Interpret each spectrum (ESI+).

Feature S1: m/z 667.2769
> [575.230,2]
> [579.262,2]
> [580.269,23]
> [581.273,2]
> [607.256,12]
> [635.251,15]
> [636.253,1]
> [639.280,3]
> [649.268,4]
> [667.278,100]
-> Composition C37H39N4O8+; not identified further. Likely class: Tetrapyrroles and derivatives. Confidence 0.99. RT = 305 s.
Peaks:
667.278 = C37H39N4O8+ (precursor)
639.280 = C36H39N4O7+ loss of CO
635.251 = C36H35N4O7+ loss of CH4O
580.269 = C36H38NO6+ loss of CHN3O2

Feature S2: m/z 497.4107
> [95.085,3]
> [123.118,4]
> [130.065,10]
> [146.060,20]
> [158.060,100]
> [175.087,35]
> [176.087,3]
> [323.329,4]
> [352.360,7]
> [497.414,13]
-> Ion C32H53N2O2+, likely [M+H]+ of C32H52N2O2; structure open. Confidence 0.88. RT = 234 s.
Peaks:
497.414 = C32H53N2O2+ (precursor)
175.087 = C10H11N2O+
158.060 = C10H8NO+
146.060 = C9H8NO+
130.065 = C9H8N+

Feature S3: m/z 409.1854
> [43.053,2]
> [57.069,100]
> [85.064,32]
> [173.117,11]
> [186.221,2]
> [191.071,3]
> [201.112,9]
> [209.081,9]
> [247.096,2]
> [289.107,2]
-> Best ion formula, uncertain: C21H29O8+. Confidence 0.51. RT = 203 s.
Peaks:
209.081 = C11H13O4+
201.112 = C10H17O4+
173.117 = C9H17O3+
85.064 = C5H9O+
57.069 = C4H9+

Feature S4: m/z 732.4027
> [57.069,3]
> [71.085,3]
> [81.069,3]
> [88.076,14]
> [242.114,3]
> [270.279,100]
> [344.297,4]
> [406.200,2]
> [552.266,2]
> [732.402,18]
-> Unassigned. RT = 220 s

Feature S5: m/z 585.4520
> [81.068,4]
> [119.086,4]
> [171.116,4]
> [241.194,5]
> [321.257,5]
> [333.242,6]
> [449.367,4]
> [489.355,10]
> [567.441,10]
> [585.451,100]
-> Composition C37H61O5+; not identified further. Confidence 0.92. RT = 301 s.
Peaks:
585.451 = C37H61O5+ (precursor)
567.441 = C37H59O4+ loss of H2O
489.355 = C30H49O5+ loss of C7H12
333.242 = C21H33O3+
321.257 = C24H33+
241.194 = C18H25+
171.116 = C13H15+
119.086 = C9H11+

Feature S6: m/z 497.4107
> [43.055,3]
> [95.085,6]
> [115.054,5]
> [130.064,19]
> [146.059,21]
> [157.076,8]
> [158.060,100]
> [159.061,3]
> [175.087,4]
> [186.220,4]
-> Composition C32H53N2O2+; not identified further. Confidence 0.94. RT = 234 s.
Peaks:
158.060 = C10H8NO+
157.076 = C10H9N2+
146.059 = C9H8NO+
130.064 = C9H8N+
115.054 = C9H7+
95.085 = C7H11+

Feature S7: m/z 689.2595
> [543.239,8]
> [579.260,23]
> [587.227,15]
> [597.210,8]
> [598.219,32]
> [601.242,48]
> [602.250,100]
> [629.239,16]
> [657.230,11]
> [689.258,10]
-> Ion C37H38N4NaO8+, likely [M+Na]+ of C37H38N4O8; structure open. Likely class: Tetrapyrroles and derivatives. This ion alone may not settle the call. Confidence 0.90. RT = 304 s.
Peaks:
689.258 = C37H38N4NaO8+ (precursor)
657.230 = C36H34N4NaO7+ loss of CH4O
629.239 = C37H33N4O6+ loss of H5NaO2
597.210 = C34H30N4NaO5+ loss of C3H8O3
579.260 = C34H35N4O5+
543.239 = C34H31N4O3+

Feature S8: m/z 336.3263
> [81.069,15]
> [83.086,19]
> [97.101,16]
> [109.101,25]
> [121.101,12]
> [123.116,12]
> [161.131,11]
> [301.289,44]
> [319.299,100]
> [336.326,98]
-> Composition C22H42NO+; not identified further. Confidence 0.99. RT = 227 s.
Peaks:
336.326 = C22H42NO+ (precursor)
319.299 = C22H39O+ loss of NH3
301.289 = C22H37+ loss of H2O + NH3
161.131 = C12H17+
121.101 = C9H13+
109.101 = C8H13+
97.101 = C7H13+
83.086 = C6H11+
81.069 = C6H9+

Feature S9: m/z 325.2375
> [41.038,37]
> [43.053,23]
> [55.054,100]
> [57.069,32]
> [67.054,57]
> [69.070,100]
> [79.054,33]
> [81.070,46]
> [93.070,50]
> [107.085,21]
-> Composition C19H33O4+; not identified further. Confidence 0.99. RT = 222 s.
Peaks:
107.085 = C8H11+
93.070 = C7H9+
81.070 = C6H9+
79.054 = C6H7+
69.070 = C5H9+
67.054 = C5H7+
57.069 = C4H9+
55.054 = C4H7+
43.053 = C3H7+
41.038 = C3H5+

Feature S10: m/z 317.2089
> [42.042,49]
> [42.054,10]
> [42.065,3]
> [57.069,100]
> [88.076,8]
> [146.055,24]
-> Composition C18H30NaO3+; not identified further. This ion alone may not settle the call. Confidence 0.98. RT = 193 s.
Peaks:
57.069 = C4H9+

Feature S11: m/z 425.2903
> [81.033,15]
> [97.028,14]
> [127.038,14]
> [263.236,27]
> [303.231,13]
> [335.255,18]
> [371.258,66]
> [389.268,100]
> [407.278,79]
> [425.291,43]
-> Best ion formula, uncertain: C24H41O6+. Confidence 0.80. RT = 180 s.
Peaks:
425.291 = C24H41O6+ (precursor)
407.278 = C24H39O5+ loss of H2O
389.268 = C24H37O4+ loss of 2 H2O
371.258 = C24H35O3+ loss of 3 H2O
303.231 = C20H31O2+
263.236 = C18H31O+
97.028 = C5H5O2+
81.033 = C5H5O+

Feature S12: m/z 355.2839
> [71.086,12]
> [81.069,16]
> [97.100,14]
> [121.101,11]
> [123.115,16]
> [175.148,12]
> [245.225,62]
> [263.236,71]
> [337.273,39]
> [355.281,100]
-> Tentative: MG 18:2 (C21H38O4, [M+H]+). (monoacylglycerol). RT = 243 s.
Peaks:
355.281 = C21H39O4+ (precursor)
337.273 = C21H37O3+ loss of H2O
263.236 = C18H31O+ loss of C3H8O3
245.225 = C18H29+
175.148 = C13H19+
121.101 = C9H13+
97.100 = C7H13+

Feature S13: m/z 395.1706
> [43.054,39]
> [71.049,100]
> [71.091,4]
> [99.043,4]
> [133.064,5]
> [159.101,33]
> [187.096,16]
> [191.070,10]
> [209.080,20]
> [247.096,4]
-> Best ion formula, uncertain: C20H27O8+. Confidence 0.51. RT = 183 s.
Peaks:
209.080 = C11H13O4+
191.070 = C11H11O3+
187.096 = C9H15O4+
159.101 = C8H15O3+
133.064 = C9H9O+
71.049 = C4H7O+
43.054 = C3H7+
Chance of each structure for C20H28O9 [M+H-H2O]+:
0.18 CCCC(=O)OC(C)C(C)(O)C(=O)OC(C)C(O)c1cc(OC)c2c(c1)OCO2
0.82 not listed

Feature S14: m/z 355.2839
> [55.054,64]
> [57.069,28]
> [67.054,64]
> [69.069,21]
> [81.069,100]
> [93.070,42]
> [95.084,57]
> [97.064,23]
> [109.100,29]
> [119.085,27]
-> C21H38O4, [M+H]+: MG 18:2 or an isomer (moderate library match). Double-bond position and branching are not determined. Belongs to monoacylglycerol. RT = 236 s.
Peaks:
119.085 = C9H11+
109.100 = C8H13+
97.064 = C6H9O+
93.070 = C7H9+
81.069 = C6H9+
69.069 = C5H9+
67.054 = C5H7+
57.069 = C4H9+
55.054 = C4H7+

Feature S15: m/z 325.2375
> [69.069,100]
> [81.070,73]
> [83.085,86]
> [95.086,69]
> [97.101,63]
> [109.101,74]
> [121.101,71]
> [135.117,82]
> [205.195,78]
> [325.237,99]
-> Composition C19H33O4+; not identified further. Confidence 0.99. RT = 224 s.
Peaks:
325.237 = C19H33O4+ (precursor)
205.195 = C15H25+
135.117 = C10H15+
121.101 = C9H13+
109.101 = C8H13+
97.101 = C7H13+
95.086 = C7H11+
83.085 = C6H11+
81.070 = C6H9+
69.069 = C5H9+

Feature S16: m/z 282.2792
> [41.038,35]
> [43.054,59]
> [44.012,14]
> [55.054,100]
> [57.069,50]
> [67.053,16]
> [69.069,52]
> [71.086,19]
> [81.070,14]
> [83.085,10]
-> Ion C18H36NO+, likely [M+H]+ of C18H35NO; structure open. Confidence 0.95. RT = 269 s.
Peaks:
83.085 = C6H11+
81.070 = C6H9+
71.086 = C5H11+
69.069 = C5H9+
67.053 = C5H7+
57.069 = C4H9+
55.054 = C4H7+
44.012 = CH2NO+
43.054 = C3H7+
41.038 = C3H5+

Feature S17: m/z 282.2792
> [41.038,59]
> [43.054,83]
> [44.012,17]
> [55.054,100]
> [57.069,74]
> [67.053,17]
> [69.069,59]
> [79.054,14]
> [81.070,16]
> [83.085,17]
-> Ion C18H36NO+, likely [M+H]+ of C18H35NO; structure open. Confidence 0.96. RT = 267 s.
Peaks:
83.085 = C6H11+
81.070 = C6H9+
79.054 = C6H7+
69.069 = C5H9+
67.053 = C5H7+
57.069 = C4H9+
55.054 = C4H7+
44.012 = CH2NO+
43.054 = C3H7+
41.038 = C3H5+

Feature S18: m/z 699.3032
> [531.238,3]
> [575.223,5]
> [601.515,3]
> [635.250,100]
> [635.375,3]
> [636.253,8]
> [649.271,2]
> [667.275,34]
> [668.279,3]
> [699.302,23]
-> Ion C38H43N4O9+, likely [M+H]+ of C38H42N4O9; structure open. Likely class: Tetrapyrroles and derivatives. Confidence 0.95. RT = 303 s.
Peaks:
699.302 = C38H43N4O9+ (precursor)
667.275 = C37H39N4O8+ loss of CH4O
635.250 = C36H35N4O7+ loss of C2H8O2
Chance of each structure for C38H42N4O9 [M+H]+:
0.10 COC(=O)CCC1=C(CC(=O)OC)c2cc3[nH]c(cc4nc(cc5[nH]c(cc1n2)c(CCC(=O)OC)c5CC(=O)OC)C(C)(C)C4=O)c(C)c3C
0.08 COC(=O)CCC1=C(CC(=O)OC)c2cc3[nH]c(cc4nc(cc5[nH]c(cc1n2)c(CCC(=O)OC)c5CC(=O)OC)C(=O)C4(C)C)c(C)c3C
0.04 CCc1c(C)c2cc3[nH]c(cc4nc(c(C(C(=O)OC)C(=O)OC)c5nc(cc1[nH]2)C(C)=C5C(=O)OC)C(CCC(=O)OC)C4C)c(C)c3C=O (in silico)
0.78 not listed

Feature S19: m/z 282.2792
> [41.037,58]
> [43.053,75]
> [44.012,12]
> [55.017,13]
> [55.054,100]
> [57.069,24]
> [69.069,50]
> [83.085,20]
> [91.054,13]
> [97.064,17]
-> Ion C18H36NO+, likely [M+H]+ of C18H35NO; structure open. Confidence 0.95. RT = 276 s.
Peaks:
97.064 = C6H9O+
91.054 = C7H7+
83.085 = C6H11+
69.069 = C5H9+
55.054 = C4H7+
55.017 = C3H3O+
44.012 = CH2NO+
43.053 = C3H7+

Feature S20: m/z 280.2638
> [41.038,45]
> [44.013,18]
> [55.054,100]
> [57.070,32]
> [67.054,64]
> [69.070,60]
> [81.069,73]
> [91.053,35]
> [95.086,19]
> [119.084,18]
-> Composition C18H34NO+; not identified further. Confidence 1.00. RT = 238 s.
Peaks:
95.086 = C7H11+
81.069 = C6H9+
69.070 = C5H9+
67.054 = C5H7+
57.070 = C4H9+
55.054 = C4H7+
44.013 = CH2NO+
41.038 = C3H5+

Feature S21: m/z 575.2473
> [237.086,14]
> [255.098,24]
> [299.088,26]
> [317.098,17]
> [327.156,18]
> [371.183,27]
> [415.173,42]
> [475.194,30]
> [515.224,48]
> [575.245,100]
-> Ion C28H40NaO11+, likely [M+Na]+ of C28H40O11; structure open. Likely class: Carboxylic acids and derivatives. Confidence 0.96. RT = 169 s.
Peaks:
575.245 = C28H40NaO11+ (precursor)
515.224 = C26H36NaO9+ loss of C2H4O2
371.183 = C20H28NaO5+
327.156 = C18H24NaO4+
317.098 = C15H18NaO6+
299.088 = C15H16NaO5+
255.098 = C14H16NaO3+
Chance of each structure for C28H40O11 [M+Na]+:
0.38 CC=C(C)C(=O)OC1C(C)=C2C(C1OC(=O)CCCCC)C(C)(OC(C)=O)CC(O)C1(O)C2OC(=O)C1(C)O
0.62 not listed

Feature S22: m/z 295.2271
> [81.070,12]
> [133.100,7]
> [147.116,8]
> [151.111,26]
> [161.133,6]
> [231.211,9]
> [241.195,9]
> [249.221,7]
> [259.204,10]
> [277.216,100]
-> Ion C18H31O3+, likely [M+H]+ of C18H30O3; structure open. Confidence 0.93. RT = 189 s.
Peaks:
277.216 = C18H29O2+ loss of H2O
249.221 = C17H29O+ loss of CH2O2
241.195 = C18H25+ loss of 3 H2O
231.211 = C17H27+ loss of CH2O2 + H2O
161.133 = C12H17+
151.111 = C10H15O+
147.116 = C11H15+
133.100 = C10H13+
81.070 = C6H9+

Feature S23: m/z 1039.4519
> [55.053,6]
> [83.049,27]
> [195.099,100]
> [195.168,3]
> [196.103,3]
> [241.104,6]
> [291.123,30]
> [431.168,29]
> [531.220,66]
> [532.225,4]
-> Composition C52H72NaO20+; not identified further. Likely class: Benzodioxoles. Confidence 0.99. RT = 205 s.
Peaks:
291.123 = C16H19O5+
241.104 = C10H18NaO5+
195.099 = C9H16NaO3+
83.049 = C5H7O+
55.053 = C4H7+

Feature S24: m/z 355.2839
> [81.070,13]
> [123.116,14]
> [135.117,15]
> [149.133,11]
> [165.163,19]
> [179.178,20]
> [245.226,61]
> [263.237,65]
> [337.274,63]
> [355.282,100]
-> Lipid MG 18:2 (C21H38O4, [M+H]+), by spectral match. The chain is known only by its carbons and double bonds. Belongs to monoacylglycerol. RT = 235 s.
Peaks:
355.282 = C21H39O4+ (precursor)
337.274 = C21H37O3+ loss of H2O
263.237 = C18H31O+ loss of C3H8O3
245.226 = C18H29+
179.178 = C13H23+
165.163 = C12H21+
149.133 = C11H17+
135.117 = C10H15+
123.116 = C9H15+
81.070 = C6H9+

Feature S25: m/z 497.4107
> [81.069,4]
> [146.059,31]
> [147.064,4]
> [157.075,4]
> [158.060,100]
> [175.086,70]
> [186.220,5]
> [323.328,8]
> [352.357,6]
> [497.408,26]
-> Ion C32H53N2O2+, likely [M+H]+ of C32H52N2O2; structure open. Confidence 0.86. RT = 232 s.
Peaks:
497.408 = C32H53N2O2+ (precursor)
352.357 = C23H46NO+
175.086 = C10H11N2O+
158.060 = C10H8NO+
157.075 = C10H9N2+
146.059 = C9H8NO+
81.069 = C6H9+

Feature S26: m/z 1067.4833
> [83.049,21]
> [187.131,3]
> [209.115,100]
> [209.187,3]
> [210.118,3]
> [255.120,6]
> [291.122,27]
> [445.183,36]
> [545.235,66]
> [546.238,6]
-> Composition C54H76NaO20+; not identified further. Likely class: Benzodioxoles. Confidence 0.93. RT = 226 s.
Peaks:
445.183 = C22H30NaO8+
291.122 = C16H19O5+
255.120 = C11H20NaO5+
209.115 = C10H18NaO3+
83.049 = C5H7O+

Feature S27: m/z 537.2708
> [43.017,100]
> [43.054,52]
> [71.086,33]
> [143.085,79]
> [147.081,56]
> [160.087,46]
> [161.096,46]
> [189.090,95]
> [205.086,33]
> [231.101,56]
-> Composition C28H41O10+; not identified further. Confidence 0.93. RT = 229 s.
Peaks:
231.101 = C14H15O3+
205.086 = C12H13O3+
189.090 = C12H13O2+
161.096 = C11H13O+
160.087 = C11H12O+•
147.081 = C10H11O+
143.085 = C11H11+
71.086 = C5H11+
43.054 = C3H7+
43.017 = C2H3O+

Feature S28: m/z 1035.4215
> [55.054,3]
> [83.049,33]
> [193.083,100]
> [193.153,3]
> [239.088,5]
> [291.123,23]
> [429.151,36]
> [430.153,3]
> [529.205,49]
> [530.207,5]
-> Composition C52H68NaO20+; not identified further. Likely class: Benzodioxoles. Confidence 0.93. RT = 191 s.
Peaks:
429.151 = C21H26NaO8+
291.123 = C16H19O5+
239.088 = C10H16NaO5+
193.083 = C9H14NaO3+
83.049 = C5H7O+
Chance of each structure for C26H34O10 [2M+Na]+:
0.30 Neohelmanthicin A, CC=C(C)C(=O)OC(c1cc(OC)c2c(c1)OCO2)C(C)OC(=O)C(C)(O)C(C)OC(=O)C(C)=CC
0.70 not listed

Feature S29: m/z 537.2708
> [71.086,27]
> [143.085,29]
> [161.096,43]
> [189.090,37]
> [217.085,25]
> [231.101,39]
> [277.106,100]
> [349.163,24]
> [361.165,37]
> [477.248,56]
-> Ion C28H41O10+, likely [M+H]+ of C28H40O10; structure open. Confidence 0.96. RT = 229 s.
Peaks:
477.248 = C26H37O8+ loss of C2H4O2
361.165 = C20H25O6+
349.163 = C19H25O6+
277.106 = C15H17O5+
231.101 = C14H15O3+
217.085 = C13H13O3+
189.090 = C12H13O2+
161.096 = C11H13O+
143.085 = C11H11+
71.086 = C5H11+

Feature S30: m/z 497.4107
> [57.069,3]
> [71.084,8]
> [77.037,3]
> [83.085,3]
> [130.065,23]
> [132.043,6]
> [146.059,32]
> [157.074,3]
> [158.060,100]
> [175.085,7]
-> Composition C32H53N2O2+; not identified further. Confidence 0.94. RT = 232 s.
Peaks:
158.060 = C10H8NO+
146.059 = C9H8NO+
132.043 = C8H6NO+
130.065 = C9H8N+
71.084 = C5H11+

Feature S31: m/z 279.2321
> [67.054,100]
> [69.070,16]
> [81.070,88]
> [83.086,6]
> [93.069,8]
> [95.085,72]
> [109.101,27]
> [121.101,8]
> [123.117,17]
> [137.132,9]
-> Composition C18H31O2+; not identified further. Likely class: Fatty Acyls. Confidence 1.00. RT = 173 s.
Peaks:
137.132 = C10H17+
123.117 = C9H15+
121.101 = C9H13+
109.101 = C8H13+
95.085 = C7H11+
81.070 = C6H9+
69.070 = C5H9+
67.054 = C5H7+

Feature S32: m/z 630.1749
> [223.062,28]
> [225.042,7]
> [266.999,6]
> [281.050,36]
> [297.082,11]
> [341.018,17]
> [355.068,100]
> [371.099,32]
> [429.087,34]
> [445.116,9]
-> Unassigned. RT = 287 s

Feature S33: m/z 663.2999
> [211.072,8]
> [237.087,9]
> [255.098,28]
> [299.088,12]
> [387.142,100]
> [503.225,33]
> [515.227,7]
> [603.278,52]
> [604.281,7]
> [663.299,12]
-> Ion C32H48NaO13+, likely [M+Na]+ of C32H48O13; structure open. Likely class: Carboxylic acids and derivatives. Confidence 0.93. RT = 199 s.
Peaks:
663.299 = C32H48NaO13+ (precursor)
503.225 = C25H36NaO9+
387.142 = C19H24NaO7+
299.088 = C15H16NaO5+
255.098 = C14H16NaO3+
211.072 = C12H12NaO2+

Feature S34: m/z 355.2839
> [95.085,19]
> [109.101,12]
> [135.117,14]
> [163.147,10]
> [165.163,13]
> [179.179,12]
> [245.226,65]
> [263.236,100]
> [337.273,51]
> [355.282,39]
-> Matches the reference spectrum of MG 18:2: C21H38O4, ion [M+H]+. Compound class: monoacylglycerol. RT = 241 s.
Peaks:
355.282 = C21H39O4+ (precursor)
337.273 = C21H37O3+ loss of H2O
263.236 = C18H31O+ loss of C3H8O3
245.226 = C18H29+
179.179 = C13H23+
165.163 = C12H21+
163.147 = C12H19+
135.117 = C10H15+
109.101 = C8H13+
95.085 = C7H11+

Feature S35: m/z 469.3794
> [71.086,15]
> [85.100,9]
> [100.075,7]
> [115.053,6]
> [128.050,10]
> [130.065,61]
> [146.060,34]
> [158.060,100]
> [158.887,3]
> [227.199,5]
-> Composition C30H49N2O2+; not identified further. Confidence 0.93. RT = 195 s.
Peaks:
158.060 = C10H8NO+
146.060 = C9H8NO+
130.065 = C9H8N+
128.050 = C9H6N+
100.075 = C5H10NO+
71.086 = C5H11+

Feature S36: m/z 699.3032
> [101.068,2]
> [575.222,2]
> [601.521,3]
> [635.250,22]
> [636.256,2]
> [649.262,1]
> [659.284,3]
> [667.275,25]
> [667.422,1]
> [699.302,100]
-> Ion C38H43N4O9+, likely [M+H]+ of C38H42N4O9; structure open. Likely class: Tetrapyrroles and derivatives. Confidence 0.94. RT = 301 s.
Peaks:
699.302 = C38H43N4O9+ (precursor)
667.275 = C37H39N4O8+ loss of CH4O
659.284 = C36H41N3O9+•
635.250 = C36H35N4O7+ loss of C2H8O2
Chance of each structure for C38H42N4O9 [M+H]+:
0.10 COC(=O)CCC1=C(CC(=O)OC)c2cc3[nH]c(cc4nc(cc5[nH]c(cc1n2)c(CCC(=O)OC)c5CC(=O)OC)C(C)(C)C4=O)c(C)c3C
0.08 COC(=O)CCC1=C(CC(=O)OC)c2cc3[nH]c(cc4nc(cc5[nH]c(cc1n2)c(CCC(=O)OC)c5CC(=O)OC)C(=O)C4(C)C)c(C)c3C
0.04 CCc1c(C)c2cc3[nH]c(cc4nc(c(C(C(=O)OC)C(=O)OC)c5nc(cc1[nH]2)C(C)=C5C(=O)OC)C(CCC(=O)OC)C4C)c(C)c3C=O (in silico)
0.78 not listed

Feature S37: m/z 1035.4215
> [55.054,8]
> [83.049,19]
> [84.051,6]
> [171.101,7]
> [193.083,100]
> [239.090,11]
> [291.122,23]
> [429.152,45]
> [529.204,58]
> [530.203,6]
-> Composition C52H68NaO20+; not identified further. Likely class: Benzodioxoles. Confidence 0.93. RT = 192 s.
Peaks:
429.152 = C21H26NaO8+
291.122 = C16H19O5+
193.083 = C9H14NaO3+
171.101 = C9H15O3+
83.049 = C5H7O+
55.054 = C4H7+

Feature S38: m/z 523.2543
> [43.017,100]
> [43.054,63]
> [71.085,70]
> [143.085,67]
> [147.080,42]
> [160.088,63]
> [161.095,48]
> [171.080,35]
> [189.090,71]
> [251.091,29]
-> Best ion formula, uncertain: C27H39O10+. Confidence 0.80. RT = 215 s.
Peaks:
251.091 = C13H15O5+
189.090 = C12H13O2+
171.080 = C12H11O+
161.095 = C11H13O+
160.088 = C11H12O+•
147.080 = C10H11O+
143.085 = C11H11+
71.085 = C5H11+
43.054 = C3H7+
43.017 = C2H3O+

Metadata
Sample origin: Thapsia garganica
Preparation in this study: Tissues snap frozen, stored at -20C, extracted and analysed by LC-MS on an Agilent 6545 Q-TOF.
Study: Thapsia Chemical Defense
